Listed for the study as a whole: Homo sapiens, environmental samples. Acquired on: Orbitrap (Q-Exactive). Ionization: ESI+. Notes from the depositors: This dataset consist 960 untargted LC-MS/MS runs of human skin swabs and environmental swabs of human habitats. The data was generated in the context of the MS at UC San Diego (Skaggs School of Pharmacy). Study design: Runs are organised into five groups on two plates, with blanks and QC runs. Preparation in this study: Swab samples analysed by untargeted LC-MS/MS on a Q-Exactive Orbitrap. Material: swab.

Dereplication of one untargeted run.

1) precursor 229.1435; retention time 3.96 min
81.0705; 10 = C6H9+
83.0862; 12 = C6H11+
95.0860; 12 = C7H11+
109.1015; 100 = C8H13+
110.1048; 10
119.0858; 25 = C9H11+
137.0961; 20 = C9H13O+
155.1088; 13
173.1173; 28 = C9H17O3+
229.1436; 46 = C12H21O4+ (precursor)
Annotation: Composition C12H21O4+; not identified further. Confidence 1.00.

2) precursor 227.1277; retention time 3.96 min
81.0705; 10 = C6H9+
83.0861; 9 = C6H11+
93.0703; 9 = C7H9+
97.1016; 33 = C7H13+
107.0858; 15 = C8H11+
109.1015; 38 = C8H13+
119.0858; 8 = C9H11+
125.0962; 43
189.1120; 27 = C9H17O4+
227.1276; 100 = C12H19O4+ (precursor)
Annotation: Composition C12H19O4+; not identified further. May be an in-source fragment. Confidence 0.99.

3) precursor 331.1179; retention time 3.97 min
81.0705; 9 = C6H9+
93.0704; 8 = C7H9+
95.0860; 11 = C7H11+
137.0597; 36 = C8H9O2+
149.0598; 22 = C9H9O2+
167.0703; 40 = C9H11O3+
183.0804; 8 = C13H11O+
211.0754; 9 = C14H11O2+
288.0986; 13 = C16H16O5+•
331.1169; 100 = C18H19O6+ (precursor)
Annotation: Likely formula C18H18O6 ([M+H]+, ion C18H19O6+). Confidence 0.79.

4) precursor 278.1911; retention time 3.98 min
81.0704; 7 = C6H9+
91.0547; 28 = C7H7+
105.0702; 29 = C8H9+
109.0651; 8
117.0701; 23 = C9H9+
149.0233; 9
191.0855; 13 = C15H11+
233.1326; 38 = C18H17+
234.1356; 10
278.1903; 100 = C20H24N+ (precursor)
Annotation: Composition C20H24N+; not identified further. Class: Dibenzocycloheptenes. Confidence 1.00.

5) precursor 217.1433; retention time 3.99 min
83.0861; 21 = C6H11+
93.0703; 9 = C7H9+
97.1016; 80 = C7H13+
107.0858; 36 = C8H11+
125.0962; 100
126.0995; 11
135.0804; 26 = C9H11O+
153.0909; 24 = C9H13O2+
171.1378; 11 = C10H19O2+
217.1432; 38 = C11H21O4+ (precursor)
Annotation: Composition C11H21O4+; not identified further. Confidence 1.00.

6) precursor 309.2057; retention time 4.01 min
93.0703; 40 = C7H9+
95.0860; 47 = C7H11+
99.0444; 100 = C5H7O2+
99.0808; 37 = C6H11O+
107.0859; 48 = C8H11+
123.0806; 59
125.0962; 44
245.0692; 60
263.0802; 42
291.2001; 57
Annotation: Composition C18H29O4+; not identified further. Confidence 1.00.

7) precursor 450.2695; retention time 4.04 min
97.1015; 29 = C7H13+
125.0962; 48
171.1013; 13 = C9H15O3+
189.1119; 53 = C9H17O4+
227.1275; 100 = C12H19O4+
228.1309; 16
245.1380; 65 = C12H21O5+
397.2216; 21 = C21H33O7+
415.2321; 55 = C21H35O8+
416.2356; 16
Annotation: Best ion formula, uncertain: C21H40NO9+.

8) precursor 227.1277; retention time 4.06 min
81.0704; 20 = C6H9+
93.0703; 18 = C7H9+
95.0860; 20 = C7H11+
97.1016; 29 = C7H13+
107.0858; 19 = C8H11+
109.1015; 72 = C8H13+
121.1013; 27 = C9H13+
125.0962; 41
189.1120; 23 = C9H17O4+
227.1276; 100 = C12H19O4+ (precursor)
Annotation: Composition C12H19O4+; not identified further. May be an in-source fragment. Confidence 0.99.

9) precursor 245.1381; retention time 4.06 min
83.0861; 17 = C6H11+
97.1016; 60 = C7H13+
107.0858; 18 = C8H11+
115.0756; 18 = C6H11O2+
121.1013; 24 = C9H13+
124.0871; 39
125.0962; 70
189.1120; 61 = C9H17O4+
227.1273; 22 = C12H19O4+
245.1377; 100 = C12H21O5+ (precursor)
Annotation: Composition C12H21O5+; not identified further. Confidence 0.99.

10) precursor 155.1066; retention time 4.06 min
81.0341; 10 = C5H5O+
81.0704; 9 = C6H9+
93.0703; 4 = C7H9+
95.0496; 13 = C6H7O+
95.0860; 13 = C7H11+
99.0444; 6 = C5H7O2+
109.1015; 100 = C8H13+
110.1047; 11
137.0961; 13 = C9H13O+
155.1066; 4 = C9H15O2+ (precursor)
Annotation: Composition C9H15O2+; not identified further. Confidence 1.00.

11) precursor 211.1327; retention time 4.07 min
81.0340; 100 = C5H5O+
81.0704; 36 = C6H9+
83.0497; 35 = C5H7O+
83.0861; 50 = C6H11+
95.0495; 50 = C6H7O+
133.1011; 39 = C10H13+
149.0597; 53 = C9H9O2+
175.1116; 40 = C12H15O+
193.1222; 85 = C12H17O2+
211.1326; 44 = C12H19O3+ (precursor)
Annotation: Composition C12H19O3+; not identified further. Confidence 1.00.

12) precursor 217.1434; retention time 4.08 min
83.0861; 21 = C6H11+
93.0703; 11 = C7H9+
97.1016; 75 = C7H13+
107.0858; 40 = C8H11+
125.0962; 100
126.0995; 11
135.0804; 27 = C9H11O+
153.0909; 24 = C9H13O2+
171.1377; 10 = C10H19O2+
217.1430; 40 = C11H21O4+ (precursor)
Annotation: Composition C11H21O4+; not identified further. Confidence 1.00.

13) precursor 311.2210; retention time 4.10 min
95.0859; 26 = C7H11+
99.0808; 30 = C6H11O+
109.1014; 29 = C8H13+
125.0962; 22
139.1117; 33 = C9H15O+
151.1117; 29 = C10H15O+
155.1066; 21 = C9H15O2+
275.2001; 29 = C18H27O2+
293.2107; 100 = C18H29O3+
294.2140; 26
Annotation: Composition C18H31O4+; not identified further. Confidence 1.00.

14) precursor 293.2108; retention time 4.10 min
81.0704; 23 = C6H9+
93.0703; 22 = C7H9+
95.0496; 43 = C6H7O+
95.0859; 27 = C7H11+
99.0808; 27 = C6H11O+
107.0858; 28 = C8H11+
151.1116; 51 = C10H15O+
209.1170; 22 = C12H17O3+
275.2049; 23
293.2102; 100 = C18H29O3+ (precursor)
Annotation: Composition C18H29O3+; not identified further. Confidence 1.00.

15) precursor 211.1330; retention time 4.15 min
81.0341; 100 = C5H5O+
81.0705; 33 = C6H9+
83.0497; 38 = C5H7O+
83.0861; 53 = C6H11+
95.0496; 44 = C6H7O+
149.0597; 39 = C9H9O2+
157.1011; 30 = C12H13+
175.1116; 35 = C12H15O+
193.1223; 84 = C12H17O2+
211.1327; 47 = C12H19O3+ (precursor)
Annotation: Composition C12H19O3+; not identified further. Confidence 1.00.

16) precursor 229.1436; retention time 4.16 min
81.0340; 28 = C5H5O+
81.0704; 33 = C6H9+
83.0861; 43 = C6H11+
95.0860; 43 = C7H11+
109.1015; 100 = C8H13+
173.1173; 24 = C9H17O3+
175.1505; 21
193.1222; 59 = C12H17O2+
211.1328; 61 = C12H19O3+
229.1467; 35
Annotation: Composition C12H21O4+; not identified further. Confidence 1.00.

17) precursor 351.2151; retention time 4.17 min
81.0704; 6 = C6H9+
93.0704; 8 = C7H9+
95.0860; 6 = C7H11+
99.0444; 6
107.0859; 8 = C8H11+
109.0651; 5 = C7H9O+
109.1014; 7 = C8H13+
123.0807; 6
125.0963; 6
351.2139; 100 = C20H31O5+ (precursor)
Annotation: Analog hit: FA 18:3;O2 | [M+H-H2O]+ | delta +58.0055 | +C2H2O2. Ion formula C20H31O5+. The link is tentative.

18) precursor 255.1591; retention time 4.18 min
83.0497; 28 = C5H7O+
109.1015; 27 = C8H13+
111.0443; 84 = C6H7O2+
111.0807; 27 = C7H11O+
135.1168; 39 = C10H15+
153.1273; 89 = C10H17O+
163.1116; 79 = C11H15O+
181.1222; 100 = C11H17O2+
191.1065; 75 = C12H15O2+
227.1276; 91 = C12H19O4+
Annotation: Likely formula C14H22O4 ([M+H]+, ion C14H23O4+). Confidence 0.96.
Chance of each structure for C14H22O4 [M+H]+: ethyl 7-(3-hydroxy-5-oxocyclopenten-1-yl)heptanoate, CCOC(=O)CCCCCCC1=CC(O)CC1=O: 0.10; ethyl 7-(2,5-dioxocyclopentyl)heptanoate, CCOC(=O)CCCCCCC1C(=O)CCC1=O: 0.10; not listed: 0.80

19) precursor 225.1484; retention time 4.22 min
95.0495; 18 = C6H7O+
95.0859; 6 = C7H11+
97.1016; 6 = C7H13+
107.0859; 6 = C8H11+
109.1014; 8 = C8H13+
121.1013; 5 = C9H13+
125.0961; 10
151.1116; 15 = C10H15O+
209.1533; 6
225.1483; 100 = C13H21O3+ (precursor)
Annotation: Composition C13H21O3+; not identified further. Confidence 1.00.

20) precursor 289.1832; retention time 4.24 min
81.0704; 28 = C6H9+
83.0497; 24 = C5H7O+
87.0267; 26 = C4H7S+
95.0860; 30 = C7H11+
109.1014; 19 = C8H13+
121.1012; 20 = C9H13+
123.1169; 38 = C9H15+
271.1722; 100 = C15H27O2S+
272.1756; 26
273.1876; 29
Annotation: Formula only (level 4): ion C15H29O3S+; adduct uncertain.

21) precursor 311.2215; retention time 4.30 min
81.0704; 85 = C6H9+
93.0704; 75 = C7H9+
95.0860; 100 = C7H11+
99.0809; 81 = C6H11O+
107.0859; 78 = C8H11+
109.1015; 78 = C8H13+
125.0962; 75
155.1066; 67 = C9H15O2+
275.2050; 88
293.2154; 89
Annotation: Composition C18H31O4+; not identified further. Confidence 1.00.

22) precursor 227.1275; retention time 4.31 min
81.0705; 22 = C6H9+
83.0860; 19 = C6H11+
93.0703; 17 = C7H9+
95.0860; 23 = C7H11+
97.1016; 32 = C7H13+
107.0859; 27 = C8H11+
109.1015; 73 = C8H13+
125.0962; 45
189.1121; 24 = C9H17O4+
227.1276; 100 = C12H19O4+ (precursor)
Annotation: Composition C12H19O4+; not identified further. Confidence 0.99.

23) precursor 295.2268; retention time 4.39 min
81.0705; 57 = C6H9+
93.0703; 50 = C7H9+
95.0860; 68 = C7H11+
107.0859; 54 = C8H11+
109.1015; 38 = C8H13+
121.1014; 58 = C9H13+
125.0962; 80
209.1171; 100 = C12H17O3+
211.0752; 69
277.2204; 77
Annotation: Likely formula C18H30O3 ([M+H]+, ion C18H31O3+). Confidence 0.97.

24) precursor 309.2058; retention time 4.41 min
81.0704; 59 = C6H9+
93.0703; 70 = C7H9+
95.0861; 61 = C7H11+
99.0445; 91 = C5H7O2+
107.0859; 58 = C8H11+
123.0807; 58
205.1222; 59
223.1328; 58
291.1949; 100 = C18H27O3+
309.2096; 65 = C18H29O4+ (precursor)
Annotation: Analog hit: FA 18:3;O2 | [M+H-H2O]+ | delta +15.9949 | +O. Ion formula C18H29O4+. The link is tentative.

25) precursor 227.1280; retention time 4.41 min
81.0705; 19 = C6H9+
95.0860; 26 = C7H11+
97.1016; 33 = C7H13+
107.0858; 25 = C8H11+
109.1015; 74 = C8H13+
125.0963; 47
151.1136; 20
189.1121; 25 = C9H17O4+
209.1536; 22
227.1274; 100 = C12H19O4+ (precursor)
Annotation: Composition C12H19O4+; not identified further. Confidence 0.99.

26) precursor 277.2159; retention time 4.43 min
81.0704; 92 = C6H9+
91.0547; 82 = C7H7+
93.0703; 70 = C7H9+
95.0860; 92 = C7H11+
105.0702; 83 = C8H9+
109.1015; 68 = C8H13+
121.1013; 77 = C9H13+
151.1117; 70 = C10H15O+
233.1325; 81
277.2176; 100 = C18H29O2+ (precursor)
Annotation: Composition C18H29O2+; not identified further. Confidence 1.00.

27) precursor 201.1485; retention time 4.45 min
81.0705; 7 = C6H9+
83.0862; 6 = C6H11+
85.0653; 5 = C5H9O+
95.0860; 10 = C7H11+
109.1015; 100 = C8H13+
110.1048; 11
119.0857; 9 = C9H11+
137.0960; 7 = C9H13O+
155.1065; 10 = C9H15O2+
173.1173; 27 = C9H17O3+
Annotation: Likely formula C11H20O3 ([M+H]+, ion C11H21O3+). Class: Fatty Acyls. Confidence 0.98.
Chance of each structure for C11H20O3 [M+H]+: Ethyl 9-oxononanoate, CCOC(=O)CCCCCCCC=O: 0.27; not listed: 0.73

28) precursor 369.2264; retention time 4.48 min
81.0704; 31 = C6H9+
93.0703; 26 = C7H9+
95.0860; 100 = C7H11+
107.0857; 23 = C8H11+
109.1015; 67 = C8H13+
121.1015; 16 = C9H13+
123.0808; 15
125.0961; 21
173.1195; 20
369.2260; 63 = C20H33O6+ (precursor)
Annotation: Composition C20H33O6+; not identified further. This ion alone may not settle the call. Confidence 0.97.

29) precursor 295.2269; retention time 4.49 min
81.0704; 67 = C6H9+
93.0703; 51 = C7H9+
95.0859; 79 = C7H11+
107.0858; 67 = C8H11+
109.1015; 48 = C8H13+
121.1013; 83 = C9H13+
123.0805; 55
125.0962; 49
149.1325; 42 = C11H17+
177.1636; 100
Annotation: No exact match. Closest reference: FA 18:3;O2 ([M+H-H2O]+ 293.2111), shifted by +2.0157 (+H2). That gives C18H31O3+. The link is tentative.

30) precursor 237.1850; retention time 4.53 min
81.0705; 43 = C6H9+
95.0860; 38 = C7H11+
105.0338; 46 = C7H5O+
109.0651; 35 = C7H9O+
109.1016; 37 = C8H13+
127.1119; 73 = C8H15O+
133.1013; 48 = C10H13+
151.1118; 100 = C10H15O+
155.1068; 33 = C9H15O2+
163.0753; 51
Annotation: Composition C15H25O2+; not identified further. Confidence 1.00.

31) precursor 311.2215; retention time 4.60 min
81.0704; 54 = C6H9+
93.0704; 46 = C7H9+
95.0859; 56 = C7H11+
107.0859; 46 = C8H11+
109.1015; 48 = C8H13+
127.1118; 77 = C8H15O+
155.1065; 81 = C9H15O2+
209.1171; 100 = C12H17O3+
237.1119; 72
293.2155; 69
Annotation: Composition C18H31O4+; not identified further. Confidence 0.99.

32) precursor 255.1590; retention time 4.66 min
93.0704; 10 = C7H9+
95.0860; 17 = C7H11+
107.0859; 11 = C8H11+
135.1169; 35 = C10H15+
145.1012; 17 = C11H13+
163.1117; 58 = C11H15O+
164.1151; 9
181.1222; 13 = C11H17O2+
227.1277; 100 = C12H19O4+
228.1311; 17
Annotation: Likely formula C14H22O4 ([M+H]+, ion C14H23O4+). Confidence 1.00.

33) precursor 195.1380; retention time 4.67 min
95.0860; 36 = C7H11+
107.0859; 21 = C8H11+
109.1015; 100 = C8H13+
111.0807; 34 = C7H11O+
125.0962; 25
133.1013; 22 = C10H13+
139.0754; 30 = C8H11O2+
149.1325; 45 = C11H17+
167.1430; 37 = C11H19O+
195.1376; 26 = C12H19O2+ (precursor)
Annotation: Likely formula C12H18O2 ([M+H]+, ion C12H19O2+). Confidence 0.88.

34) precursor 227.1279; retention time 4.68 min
81.0705; 18 = C6H9+
93.0704; 23 = C7H9+
95.0860; 36 = C7H11+
107.0859; 24 = C8H11+
109.1015; 31 = C8H13+
121.1014; 18 = C9H13+
135.1169; 62 = C10H15+
145.1012; 31 = C11H13+
163.1117; 87 = C11H15O+
227.1277; 100 = C12H19O4+ (precursor)
Annotation: Composition C12H19O4+; not identified further. Confidence 1.00. May be an in-source fragment of 32.

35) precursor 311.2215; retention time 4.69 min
81.0705; 57 = C6H9+
93.0704; 56 = C7H9+
95.0860; 100 = C7H11+
99.0446; 64 = C5H7O2+
107.0859; 46 = C8H11+
109.1015; 57 = C8H13+
127.1119; 59 = C8H15O+
155.1066; 93 = C9H15O2+
275.2050; 45
293.2108; 96 = C18H29O3+
Annotation: Composition C18H31O4+; not identified further. Confidence 1.00.

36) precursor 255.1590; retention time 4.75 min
81.0705; 23 = C6H9+
93.0704; 17 = C7H9+
95.0860; 30 = C7H11+
109.1014; 18 = C8H13+
121.1014; 18 = C9H13+
135.1168; 39 = C10H15+
145.1011; 19 = C11H13+
163.1117; 60 = C11H15O+
227.1276; 100 = C12H19O4+
228.1311; 18
Annotation: Likely formula C14H22O4 ([M+H]+, ion C14H23O4+). Confidence 0.97.

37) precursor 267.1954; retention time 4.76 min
81.0705; 60 = C6H9+
93.0704; 42 = C7H9+
95.0860; 66 = C7H11+
99.0445; 33 = C5H7O2+
107.0859; 41 = C8H11+
109.1015; 45 = C8H13+
119.0857; 34 = C9H11+
121.1014; 37 = C9H13+
249.1846; 62 = C16H25O2+
267.1959; 100 = C16H27O3+ (precursor)
Annotation: Composition C16H27O3+; not identified further. Confidence 1.00.

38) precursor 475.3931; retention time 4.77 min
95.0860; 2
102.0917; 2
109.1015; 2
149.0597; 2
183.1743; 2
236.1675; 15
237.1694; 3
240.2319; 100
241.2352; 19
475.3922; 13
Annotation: No confident match or formula.
